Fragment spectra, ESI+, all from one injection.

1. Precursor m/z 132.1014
	58.066/1.000 C3H8N+
	61.084/0.097
	62.929/0.857
	65.036/0.089
	73.030/0.177 C3H5O2+
	100.935/0.136
What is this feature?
Composition C6H14NO2+; not identified further. Retention 342 s.
Chance of each structure: Beta-alanine betaine, C[N+](C)(C)CCC(=O)[O-] as [M]+ 0.26 | Alanine betaine, CC(C(=O)[O-])[N+](C)(C)C as [M+H]+ 0.06 | (3-hydroxy-2-oxopropyl)-trimethylazanium, C[N+](C)(C)CC(=O)CO as [M]+ 0.06 | (2-methoxy-2-oxoethyl)-trimethylazanium, COC(=O)C[N+](C)(C)C as [M]+ 0.04 | not listed 0.58

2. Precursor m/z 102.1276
	51.023/0.162
	55.934/0.171
	58.066/1.000 C3H8N+
	74.922/0.177
Annotation?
C6H16N+; most likely C6H15N as [M+H]+. No structure assigned. Class: Organonitrogen compounds. Retention 366 s.
Chance of each structure for C6H15N [M+H]+: Triethylamine, CCN(CC)CC 0.38 | 1,3-Dimethylbutylamine, CC(C)CC(C)N 0.11 | Dipropylamine, CCCNCCC 0.10 | N,N-dimethylbutylamine, CCCCN(C)C 0.06 | not listed 0.35

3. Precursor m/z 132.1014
	52.030/0.050
	56.048/0.077 C3H6N+
	58.066/1.000 C3H8N+
	60.082/0.187 C3H10N+
	62.929/0.281
	64.928/0.146
	73.029/0.299 C3H5O2+
	77.038/0.052
	78.032/0.031
What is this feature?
Composition C6H14NO2+; not identified further. Retention 339 s.
Chance of each structure: Beta-alanine betaine, C[N+](C)(C)CCC(=O)[O-] as [M]+ 0.26 | Alanine betaine, CC(C(=O)[O-])[N+](C)(C)C as [M+H]+ 0.06 | (3-hydroxy-2-oxopropyl)-trimethylazanium, C[N+](C)(C)CC(=O)CO as [M]+ 0.06 | (2-methoxy-2-oxoethyl)-trimethylazanium, COC(=O)C[N+](C)(C)C as [M]+ 0.04 | not listed 0.58

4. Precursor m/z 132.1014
	58.065/1.000 C3H8N+
	59.071/0.242
	60.081/0.154 C3H10N+
	62.926/0.243
	64.927/0.050
	65.036/0.061
	73.028/0.138 C3H5O2+
	79.060/0.037
	80.056/0.110
	118.069/0.127
What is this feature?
Composition C6H14NO2+; not identified further. Retention 350 s.
Chance of each structure: Beta-alanine betaine, C[N+](C)(C)CCC(=O)[O-] as [M]+ 0.26 | Alanine betaine, CC(C(=O)[O-])[N+](C)(C)C as [M+H]+ 0.06 | (3-hydroxy-2-oxopropyl)-trimethylazanium, C[N+](C)(C)CC(=O)CO as [M]+ 0.06 | (2-methoxy-2-oxoethyl)-trimethylazanium, COC(=O)C[N+](C)(C)C as [M]+ 0.04 | not listed 0.58

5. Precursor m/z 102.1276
	58.065/1.000 C3H8N+
	72.080/0.161 C4H10N+
	74.924/0.159
What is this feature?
C6H16N+; most likely C6H15N as [M+H]+. No structure assigned. Class: Organonitrogen compounds. Retention 338 s.
Chance of each structure for C6H15N [M+H]+: Triethylamine, CCN(CC)CC 0.35 | hexylamine, CCCCCCN 0.06 | N,N-dimethylbutylamine, CCCCN(C)C 0.04 | not listed 0.55

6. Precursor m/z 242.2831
	55.055/0.287 C4H7+
	57.070/1.000 C4H9+
	71.060/0.110
	71.086/0.053 C5H11+
	74.096/0.068 C4H12N+
	93.070/0.153
	94.064/0.169
	108.066/0.225
	119.949/0.091
	128.111/0.186
What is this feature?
Composition C16H36N+; not identified further. Class: Organonitrogen compounds. Retention 351 s.

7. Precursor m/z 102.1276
	58.065/1.000 C3H8N+
	59.073/0.166
	76.003/0.165
	77.036/0.043
Which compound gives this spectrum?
C6H16N+; most likely C6H15N as [M+H]+. No structure assigned. Class: Organonitrogen compounds. Retention 349 s.
Chance of each structure for C6H15N [M+H]+: Triethylamine, CCN(CC)CC 0.37 | Dipropylamine, CCCNCCC 0.09 | 1,3-Dimethylbutylamine, CC(C)CC(C)N 0.08 | not listed 0.46

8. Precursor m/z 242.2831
	55.053/0.070
	57.070/1.000 C4H9+
	71.086/0.125 C5H11+
	97.073/0.094
	134.061/0.121
Best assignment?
Composition C16H36N+; not identified further. Class: Organonitrogen compounds. Retention 343 s.

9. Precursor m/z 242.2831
	57.069/1.000 C4H9+
	58.072/0.115
	68.049/0.095
	71.082/0.111
	74.097/0.244 C4H12N+
	168.055/0.031
	172.068/0.044
	199.090/0.130
	199.112/0.051
Annotation?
Composition C16H36N+; not identified further. Class: Organonitrogen compounds. Retention 339 s.

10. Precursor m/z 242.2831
	57.069/1.000 C4H9+
	69.077/0.036
	74.093/0.047
	76.951/0.138
	79.057/0.136
	123.111/0.153
	162.102/0.211
	217.120/0.045
Identity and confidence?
Composition C16H36N+; not identified further. Class: Organonitrogen compounds. Retention 346 s.

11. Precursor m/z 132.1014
	56.052/0.109
	58.065/1.000 C3H8N+
	60.080/0.090 C3H10N+
	62.927/0.169
	64.926/0.177
	65.039/0.041 C5H5+
	73.028/0.110 C3H5O2+
	74.030/0.070
	93.064/0.074
Best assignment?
Composition C6H14NO2+; not identified further. Retention 336 s.
Chance of each structure: Beta-alanine betaine, C[N+](C)(C)CCC(=O)[O-] as [M]+ 0.26 | Alanine betaine, CC(C(=O)[O-])[N+](C)(C)C as [M+H]+ 0.06 | (3-hydroxy-2-oxopropyl)-trimethylazanium, C[N+](C)(C)CC(=O)CO as [M]+ 0.06 | (2-methoxy-2-oxoethyl)-trimethylazanium, COC(=O)C[N+](C)(C)C as [M]+ 0.04 | not listed 0.58

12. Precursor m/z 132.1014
	57.059/0.121
	58.064/1.000 C3H8N+
	59.072/0.107
	60.081/0.067 C3H10N+
	62.928/0.246
	64.926/0.188
	65.039/0.102 C5H5+
	66.043/0.042
	73.025/0.072
	77.038/0.037
	106.063/0.059
Which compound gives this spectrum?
Composition C6H14NO2+; not identified further. Retention 341 s.
Chance of each structure: Beta-alanine betaine, C[N+](C)(C)CCC(=O)[O-] as [M]+ 0.26 | Alanine betaine, CC(C(=O)[O-])[N+](C)(C)C as [M+H]+ 0.06 | (3-hydroxy-2-oxopropyl)-trimethylazanium, C[N+](C)(C)CC(=O)CO as [M]+ 0.06 | (2-methoxy-2-oxoethyl)-trimethylazanium, COC(=O)C[N+](C)(C)C as [M]+ 0.04 | not listed 0.58

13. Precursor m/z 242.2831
	51.025/0.086
	55.054/0.177 C4H7+
	57.070/1.000 C4H9+
	74.096/0.091 C4H12N+
	122.070/0.045
	131.071/0.247
	143.058/0.041
	184.116/0.138
	217.131/0.105
Which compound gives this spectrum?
Composition C16H36N+; not identified further. Class: Organonitrogen compounds. Retention 359 s.

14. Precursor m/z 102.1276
	58.065/1.000 C3H8N+
	58.933/0.155
	62.989/0.128
	63.929/0.045
	76.023/0.053
Annotation?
C6H16N+; most likely C6H15N as [M+H]+. No structure assigned. Class: Organonitrogen compounds. Retention 367 s.
Chance of each structure for C6H15N [M+H]+: Triethylamine, CCN(CC)CC 0.38 | Dipropylamine, CCCNCCC 0.11 | 1,3-Dimethylbutylamine, CC(C)CC(C)N 0.10 | not listed 0.41

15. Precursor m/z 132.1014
	56.050/0.114 C3H6N+
	58.066/1.000 C3H8N+
	60.081/0.110 C3H10N+
	62.930/0.453
	64.927/0.153
	73.030/0.257
	77.039/0.088
Identity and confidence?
Composition C6H14NO2+; not identified further. Retention 342 s.
Chance of each structure: Beta-alanine betaine, C[N+](C)(C)CCC(=O)[O-] as [M]+ 0.26 | Alanine betaine, CC(C(=O)[O-])[N+](C)(C)C as [M+H]+ 0.06 | (3-hydroxy-2-oxopropyl)-trimethylazanium, C[N+](C)(C)CC(=O)CO as [M]+ 0.06 | (2-methoxy-2-oxoethyl)-trimethylazanium, COC(=O)C[N+](C)(C)C as [M]+ 0.04 | not listed 0.58

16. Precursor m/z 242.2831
	55.053/0.086 C4H7+
	57.071/1.000 C4H9+
	69.069/0.144 C5H9+
	74.096/0.197 C4H12N+
	77.038/0.061
	107.056/0.106
	147.081/0.040
What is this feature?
Composition C16H36N+; not identified further. Class: Organonitrogen compounds. Retention 342 s.

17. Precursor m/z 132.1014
	51.023/0.048 C4H3+
	56.052/0.147
	58.065/1.000 C3H8N+
	59.070/0.074
	60.081/0.223 C3H10N+
	62.929/0.478
	64.927/0.251
	71.073/0.192
	73.029/0.220 C3H5O2+
	91.051/0.153
	109.010/0.045
Best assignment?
Composition C6H14NO2+; not identified further. Retention 351 s.
Chance of each structure: Beta-alanine betaine, C[N+](C)(C)CCC(=O)[O-] as [M]+ 0.26 | Alanine betaine, CC(C(=O)[O-])[N+](C)(C)C as [M+H]+ 0.06 | (3-hydroxy-2-oxopropyl)-trimethylazanium, C[N+](C)(C)CC(=O)CO as [M]+ 0.06 | (2-methoxy-2-oxoethyl)-trimethylazanium, COC(=O)C[N+](C)(C)C as [M]+ 0.04 | not listed 0.58

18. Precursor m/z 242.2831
	57.069/1.000 C4H9+
	58.073/0.080
	71.085/0.565 C5H11+
	100.035/0.127
	146.059/0.088
Identity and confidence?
Composition C16H36N+; not identified further. Class: Organonitrogen compounds. Retention 348 s.

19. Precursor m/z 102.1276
	58.066/1.000 C3H8N+
	63.929/0.137
	74.920/0.053
	74.941/0.195
Best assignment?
C6H16N+; most likely C6H15N as [M+H]+. No structure assigned. Class: Organonitrogen compounds. Retention 366 s.
Chance of each structure for C6H15N [M+H]+: Triethylamine, CCN(CC)CC 0.38 | 1,3-Dimethylbutylamine, CC(C)CC(C)N 0.11 | Dipropylamine, CCCNCCC 0.11 | not listed 0.40

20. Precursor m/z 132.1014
	58.066/1.000 C3H8N+
	59.063/0.199
	62.930/0.402
	64.928/0.469
	73.029/0.622 C3H5O2+
	81.044/0.179
	100.944/0.083
	117.059/0.112
Identity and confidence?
Composition C6H14NO2+; not identified further. Retention 350 s.
Chance of each structure: Beta-alanine betaine, C[N+](C)(C)CCC(=O)[O-] as [M]+ 0.26 | Alanine betaine, CC(C(=O)[O-])[N+](C)(C)C as [M+H]+ 0.06 | (3-hydroxy-2-oxopropyl)-trimethylazanium, C[N+](C)(C)CC(=O)CO as [M]+ 0.06 | (2-methoxy-2-oxoethyl)-trimethylazanium, COC(=O)C[N+](C)(C)C as [M]+ 0.04 | not listed 0.58

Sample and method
Study organism: Marine sponges, algae and tunicates
Study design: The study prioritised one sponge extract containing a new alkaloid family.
Method: UPLC-QTOF MS/MS, Agilent 6545
Material: marine sponge n-BuOH extract
Extract: n-BuOH partition of EtOH extract
Study: Marine Specimens Lab
MassIVE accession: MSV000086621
